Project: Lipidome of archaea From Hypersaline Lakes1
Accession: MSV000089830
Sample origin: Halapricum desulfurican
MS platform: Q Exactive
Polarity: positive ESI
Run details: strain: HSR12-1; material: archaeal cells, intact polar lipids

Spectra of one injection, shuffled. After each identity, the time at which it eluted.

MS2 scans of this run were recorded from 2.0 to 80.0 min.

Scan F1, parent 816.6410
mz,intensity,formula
57.0708,17,C4H9+
71.0863,22,C5H11+
85.1020,17,C6H13+
87.0447,12,C4H7O2+
89.0604,100,C4H9O2+
117.0913,12,C6H13O2+
133.0861,63,C6H13O3+
177.1123,22,C8H17O4+
799.6157,23,C42H87O13+ loss of NH3
816.6404,73,C42H90NO13+ (precursor)
Scan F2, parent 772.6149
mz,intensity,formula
57.0708,14,C4H9+
71.0864,20,C5H11+
73.0656,9,C4H9O+
85.1019,20,C6H13+
89.0604,100,C4H9O2+
117.0915,8,C6H13O2+
133.0862,63,C6H13O3+
177.1125,25,C8H17O4+
755.5859,19,
772.6145,59,C40H86NO12+ (precursor)
Scan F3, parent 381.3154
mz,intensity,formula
69.0707,37,C5H9+
81.0706,100,C6H9+
93.0705,29,C7H9+
95.0861,65,C7H11+
107.0857,30,C8H11+
109.1016,42,C8H13+
123.1171,26,C9H15+
137.1328,23,C10H17+
149.1325,29,C11H17+
381.3129,47,C27H41O+ (precursor)
Scan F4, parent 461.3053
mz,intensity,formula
81.0705,22,C6H9+
83.0863,21,C6H11+
95.0862,15,C7H11+
199.0757,21,C13H11O2+
225.0911,19,
241.0864,100,C15H13O3+
249.1287,15,C18H17O+
309.1485,74,
419.2943,14,
461.3028,34,C31H41O3+ (precursor)
Scan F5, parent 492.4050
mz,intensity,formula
74.0973,87,
81.0706,100,C6H9+
95.0862,99,C7H11+
107.0860,57,C8H11+
109.1017,97,C8H13+
117.0550,56,C5H9O3+
121.1016,69,C9H13+
123.1172,60,C9H15+
135.1171,55,C10H15+
149.1326,60,C11H17+
Scan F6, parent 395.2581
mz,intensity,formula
81.0706,37,C6H9+
83.0863,25,C6H11+
95.0861,30,C7H11+
109.1016,22,C8H13+
123.1172,19,C9H15+
161.0600,25,C10H9O2+
189.0549,25,C11H9O3+
193.1955,20,C14H25+
377.2478,37,
395.2583,100,C26H35O3+ (precursor)
Scan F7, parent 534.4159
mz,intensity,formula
81.0706,100,C6H9+
95.0861,93,C7H11+
107.0859,52,C8H11+
109.1016,93,C8H13+
117.0550,72,C5H9O3+
121.1015,70,C9H13+
123.1171,55,C9H15+
135.1169,53,C10H15+
149.1326,65,C11H17+
163.1482,46,C12H19+

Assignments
F1 (816.6410): Ion C42H90NO13+, likely [M+NH4]+ of C42H86O13; structure open. Likely class: Organooxygen compounds. RT = 13.3 min.
Structure candidates for C42H86O13 [M+NH4]+, most likely first: CCCCCCCCCCCCCCCCCCOCCOCCOCCOCCOCCOCCOCCOCCOCCOCCOCCOCCO 30% | not listed 70%
F2 (772.6149): Ion C40H86NO12+, likely [M+NH4]+ of C40H82O12; structure open. Likely class: Organooxygen compounds. RT = 13.4 min.
Structure candidates for C40H82O12 [M+NH4]+, most likely first: CCCCCCCCCCCCCCCCCCOCCOCCOCCOCCOCCOCCOCCOCCOCCOCCOCCO 51% | not listed 49%
F3 (381.3154): Tentative composition C27H41O+. RT = 14.3 min.
Structure candidates for C27H44O3 [M+H-2H2O]+, most likely first: Paricalcitol, CC(C=CC(C)C(C)(C)O)C1CCC2C(=CC=C3CC(O)CC(O)C3)CCCC21C 10% | C=C1CCC(O)C(O)C1=CC=C1CCCC2(C)C1CCC2C(C)CCCC(C)(C)O 5% | CC(C=CCCC(C)(C)O)C1CCC2C(=CC=C3CC(O)CC(O)C3)CCCC21C 4% | Secalciferol, C=C1CCC(O)CC1=CC=C1CCCC2(C)C1CCC2C(C)CCC(O)C(C)(C)O 3% | not listed 78%
F4 (461.3053): The ion is C31H41O3+. This ion alone may not settle the call. RT = 14.3 min
F5 (492.4050): The ion is C30H54NO4+. Likely class: Prenol lipids. RT = 13.5 min
F6 (395.2581): The ion is C26H35O3+. RT = 13.1 min
F7 (534.4159): Ion C32H56NO5+, likely [M+NH4]+ of C32H52O5; structure open. Likely class: Prenol lipids. RT = 14.3 min.
Structure candidates for C32H52O5 [M+NH4]+, most likely first: CC(=O)OCC(COCC=C(C)CCC=C(C)CCC=C(C)CCC=C(C)CCC=C(C)C)OC(C)=O (in silico) 18% | not listed 82%
